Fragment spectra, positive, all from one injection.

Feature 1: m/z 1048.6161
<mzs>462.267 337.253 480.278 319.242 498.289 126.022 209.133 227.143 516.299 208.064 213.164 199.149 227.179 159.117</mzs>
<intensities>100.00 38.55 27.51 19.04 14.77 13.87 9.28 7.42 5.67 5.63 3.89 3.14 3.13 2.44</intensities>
Ion formula C52H94N3O14S2+; adduct and structure open. This ion alone may not settle the call. Estimated probability 0.98. It comes off at 5.9 min.
Fragment ions: m/z 126.022 C2H8NO3S+; m/z 208.064 C7H14NO4S+; m/z 227.143 C16H19O+

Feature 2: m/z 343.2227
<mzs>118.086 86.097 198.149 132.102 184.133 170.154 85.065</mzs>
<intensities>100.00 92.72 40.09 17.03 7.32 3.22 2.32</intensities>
Ion C17H31N2O5+, likely [M+H]+ of C17H30N2O5; structure open. Estimated probability 0.99. It comes off at 5.9 min.
Candidates for C17H30N2O5 [M+H]+, with the chance of each: 0.07 CC(C)CC(=O)C(=O)NC(CC(C)C)C(=O)NC(C(=O)O)C(C)C (in silico); 0.03 CCC(C)C(=O)C(=O)NC(CC(C)C)C(=O)NC(C(=O)O)C(C)C (in silico); 0.90 something else
Fragment ions: m/z 86.097 C5H12N+; m/z 118.086 C5H12NO2+; m/z 132.102 C6H14NO2+; m/z 184.133 C10H18NO2+ loss of C7H13NO3; m/z 198.149 C11H20NO2+ loss of C6H11NO3

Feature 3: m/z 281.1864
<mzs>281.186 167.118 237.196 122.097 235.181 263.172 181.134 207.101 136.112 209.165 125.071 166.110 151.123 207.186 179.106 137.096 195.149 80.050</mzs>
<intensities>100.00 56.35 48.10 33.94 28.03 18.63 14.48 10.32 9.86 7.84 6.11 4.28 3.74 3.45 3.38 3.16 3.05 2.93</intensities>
Ion formula C15H25N2O3+; adduct and structure open. Estimated probability 0.99. It comes off at 5.9 min.
Fragment ions: m/z 80.050 C5H6N+; m/z 122.097 C8H12N+ loss of C7H13NO3; m/z 125.071 C6H9N2O+ loss of C9H16O2; m/z 136.112 C9H14N+ loss of C6H11NO3; m/z 137.096 C9H13O+ loss of C6H12N2O2; m/z 151.123 C9H15N2+ loss of C6H10O3; m/z 167.118 C9H15N2O+ loss of C6H10O2; m/z 179.106 C11H15O2+ loss of C4H10N2O; m/z 181.134 C10H17N2O+ loss of C5H8O2; m/z 195.149 C11H19N2O+ loss of C4H6O2; m/z 207.101 C12H15O3+ loss of C3H10N2; m/z 207.186 C13H23N2+ loss of C2H2O3; m/z 209.165 C12H21N2O+ loss of C3H4O2; m/z 235.181 C14H23N2O+ loss of CH2O2; m/z 237.196 C14H25N2O+ loss of CO2; m/z 281.186 precursor

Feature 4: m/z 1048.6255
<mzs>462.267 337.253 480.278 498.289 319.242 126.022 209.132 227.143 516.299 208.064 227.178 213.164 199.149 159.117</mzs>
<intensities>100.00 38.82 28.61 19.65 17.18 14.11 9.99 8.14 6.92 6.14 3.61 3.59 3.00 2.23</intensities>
No confident match or formula. It comes off at 5.9 min.

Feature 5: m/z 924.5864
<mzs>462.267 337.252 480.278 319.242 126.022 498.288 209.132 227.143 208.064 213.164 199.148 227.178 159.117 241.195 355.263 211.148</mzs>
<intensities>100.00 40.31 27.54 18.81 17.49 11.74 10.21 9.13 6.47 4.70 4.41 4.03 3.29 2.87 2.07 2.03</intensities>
Unknown. It comes off at 5.9 min.

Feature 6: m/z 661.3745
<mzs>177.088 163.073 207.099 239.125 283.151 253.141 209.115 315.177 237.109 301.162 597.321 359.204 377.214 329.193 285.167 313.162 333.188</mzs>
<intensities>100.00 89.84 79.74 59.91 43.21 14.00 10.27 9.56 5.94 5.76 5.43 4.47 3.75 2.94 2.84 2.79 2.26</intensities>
No confident match or formula. It comes off at 5.9 min.

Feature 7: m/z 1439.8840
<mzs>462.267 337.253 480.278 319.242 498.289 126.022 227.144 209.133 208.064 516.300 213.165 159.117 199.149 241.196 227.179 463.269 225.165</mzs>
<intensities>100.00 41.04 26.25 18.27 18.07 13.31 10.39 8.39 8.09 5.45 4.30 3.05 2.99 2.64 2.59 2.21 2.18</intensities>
Unknown. It comes off at 5.9 min.

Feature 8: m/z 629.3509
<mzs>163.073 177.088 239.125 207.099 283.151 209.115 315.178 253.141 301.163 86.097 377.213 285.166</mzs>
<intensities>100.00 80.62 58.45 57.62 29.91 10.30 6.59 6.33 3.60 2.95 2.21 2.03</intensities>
Unknown. It comes off at 5.9 min.

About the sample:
Acquired on: Q Exactive
Preparation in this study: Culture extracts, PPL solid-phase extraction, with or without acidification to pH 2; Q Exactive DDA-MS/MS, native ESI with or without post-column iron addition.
Extract: PPL SPE, acidified to pH 2
Run type: medium control
Medium: iron-free medium
Dataset: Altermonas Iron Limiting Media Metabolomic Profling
